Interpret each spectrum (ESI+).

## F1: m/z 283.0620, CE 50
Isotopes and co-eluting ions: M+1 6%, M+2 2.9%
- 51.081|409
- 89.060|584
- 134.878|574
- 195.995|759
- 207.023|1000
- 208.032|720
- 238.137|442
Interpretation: Ion formula C9H16KN4O2S+; adduct and structure open. This ion alone may not settle the call. Estimated probability 0.93. Eluted at 533 s.
Peak formulas, by exact mass: 207.023 C7H10KN3S+•

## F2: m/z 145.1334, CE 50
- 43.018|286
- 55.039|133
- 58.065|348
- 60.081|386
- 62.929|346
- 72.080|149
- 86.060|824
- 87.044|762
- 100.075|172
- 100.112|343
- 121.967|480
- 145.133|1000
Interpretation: Ion formula C7H17N2O+; adduct and structure open. Estimated probability 0.99. Eluted at 378 s.
Possible structures for C7H17N2O [M]+ (probability): [2-(ethylamino)-2-oxoethyl]-trimethylazanium, CCNC(=O)C[N+](C)(C)C, p=0.16; 4-aminobutanoyl(trimethyl)azanium, C[N+](C)(C)C(=O)CCCN, p=0.06; [2-(dimethylamino)-2-oxoethyl]-trimethylazanium, CN(C)C(=O)C[N+](C)(C)C, p=0.05; [(2S)-1-amino-1-oxobutan-2-yl]-trimethylazanium, CCC(C(N)=O)[N+](C)(C)C, p=0.04; other, p=0.69
Peak formulas, by exact mass: 145.133 C7H17N2O+ precursor; 100.112 C6H14N+ (CH3NO lost); 100.075 C5H10NO+ (C2H7N lost); 86.060 C4H8NO+ (C3H9N lost); 72.080 C4H10N+ (C3H7NO lost); 60.081 C3H10N+ (C4H7NO lost); 58.065 C3H8N+ (C4H9NO lost); 43.018 C2H3O+

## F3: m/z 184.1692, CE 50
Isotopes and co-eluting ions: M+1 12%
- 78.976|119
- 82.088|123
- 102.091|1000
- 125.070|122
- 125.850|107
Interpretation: Ion formula C11H22NO+; adduct and structure open. Estimated probability 0.98. Eluted at 97 s.
Peak formulas, by exact mass: 102.091 C5H12NO+ (C6H10 lost)

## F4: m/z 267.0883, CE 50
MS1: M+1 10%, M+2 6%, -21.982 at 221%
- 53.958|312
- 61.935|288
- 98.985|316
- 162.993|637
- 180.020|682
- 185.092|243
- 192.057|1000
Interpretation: Ion formula C9H16N4NaO2S+; adduct and structure open. This ion alone may not settle the call. Estimated probability 0.93. Eluted at 534 s.
Peak formulas, by exact mass: 192.057 C7H11N3NaS+ (C2H5NO2 lost); 180.020 C5H7N3NaOS+ (C4H9NO lost); 162.993 C5H4N2NaOS+

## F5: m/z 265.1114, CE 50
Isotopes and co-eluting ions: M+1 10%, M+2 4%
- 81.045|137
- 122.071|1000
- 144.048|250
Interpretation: Ion formula C12H17N4OS+; adduct and structure open. Likely class: Diazines. Estimated probability 1.00. Eluted at 339 s.
Peak formulas, by exact mass: 144.048 C6H10NOS+; 122.071 C6H8N3+; 81.045 C4H5N2+

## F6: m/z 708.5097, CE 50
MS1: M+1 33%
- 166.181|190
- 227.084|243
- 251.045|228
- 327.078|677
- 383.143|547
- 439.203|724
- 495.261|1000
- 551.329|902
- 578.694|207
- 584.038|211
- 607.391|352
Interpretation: Not annotated. Eluted at 247 s.

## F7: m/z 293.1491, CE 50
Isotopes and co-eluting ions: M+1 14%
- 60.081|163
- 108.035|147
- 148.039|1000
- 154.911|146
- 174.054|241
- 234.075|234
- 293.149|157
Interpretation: Ion formula C15H21N2O4+; adduct and structure open. Estimated probability 0.98. Eluted at 110 s.
Peak formulas, by exact mass: 293.149 C15H21N2O4+ precursor; 234.075 C12H12NO4+ (C3H9N lost); 174.054 C10H8NO2+; 148.039 C8H6NO2+; 60.081 C3H10N+

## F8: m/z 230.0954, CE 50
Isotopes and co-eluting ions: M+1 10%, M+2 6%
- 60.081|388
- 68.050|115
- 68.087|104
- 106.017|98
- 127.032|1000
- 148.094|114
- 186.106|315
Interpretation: Ion formula C9H16N3O2S+; adduct and structure open. Likely class: Carboxylic acids and derivatives. Estimated probability 1.00. Eluted at 532 s.
Peak formulas, by exact mass: 186.106 C8H16N3S+ (CO2 lost); 127.032 C5H7N2S+; 68.050 C4H6N+; 60.081 C3H10N+

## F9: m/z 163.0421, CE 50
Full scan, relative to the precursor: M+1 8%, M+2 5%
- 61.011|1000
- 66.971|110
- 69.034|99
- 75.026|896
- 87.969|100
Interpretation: Ion formula C6H11O3S+; adduct and structure open. Estimated probability 1.00. Eluted at 102 s.
Possible structures for C6H10O3S [M+H]+ (probability): 5-methylsulfanyl-3-oxopentanoic acid, CSCCC(=O)CC(=O)O, p=0.49; 1,2-dihydroxy-5-(methylthio)pent-1-en-3-one, CSCCC(=O)C(O)=CO, p=0.08; other, p=0.43
Peak formulas, by exact mass: 75.026 C3H7S+ (C3H4O3 lost); 69.034 C4H5O+ (C2H6O2S lost); 61.011 C2H5S+

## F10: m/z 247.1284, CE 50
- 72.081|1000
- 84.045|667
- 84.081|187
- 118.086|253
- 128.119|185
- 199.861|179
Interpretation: C10H19N2O5+; most likely C10H18N2O5 as [M+H]+. No structure assigned. Likely class: Carboxylic acids and derivatives. Estimated probability 0.97. Eluted at 587 s.
Possible structures for C10H18N2O5 [M+H]+ (probability): gamma-glutamylvaline, CC(C)C(NC(=O)CCC(N)C(=O)O)C(=O)O, p=0.29; H-glu-val-oh, CC(C)C(NC(=O)C(N)CCC(=O)O)C(=O)O, p=0.11; other, p=0.60
Peak formulas, by exact mass: 118.086 C5H12NO2+; 84.081 C5H10N+; 84.045 C4H6NO+; 72.081 C4H10N+

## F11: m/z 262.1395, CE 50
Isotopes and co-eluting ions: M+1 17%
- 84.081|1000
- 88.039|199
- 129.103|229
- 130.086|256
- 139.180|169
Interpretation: C10H20N3O5+; most likely C10H19N3O5 as [M+H]+. No structure assigned. Likely class: Carboxylic acids and derivatives. Estimated probability 1.00. Eluted at 814 s.
Possible structures for C10H19N3O5 [M+H]+ (probability): Alpha-Aspartyl-lysine, NCCCCC(NC(=O)C(N)CC(=O)O)C(=O)O, p=0.13; other, p=0.87
Peak formulas, by exact mass: 130.086 C6H12NO2+; 88.039 C3H6NO2+; 84.081 C5H10N+

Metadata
Acquired on: Thermo Orbitrap Exploris 240
This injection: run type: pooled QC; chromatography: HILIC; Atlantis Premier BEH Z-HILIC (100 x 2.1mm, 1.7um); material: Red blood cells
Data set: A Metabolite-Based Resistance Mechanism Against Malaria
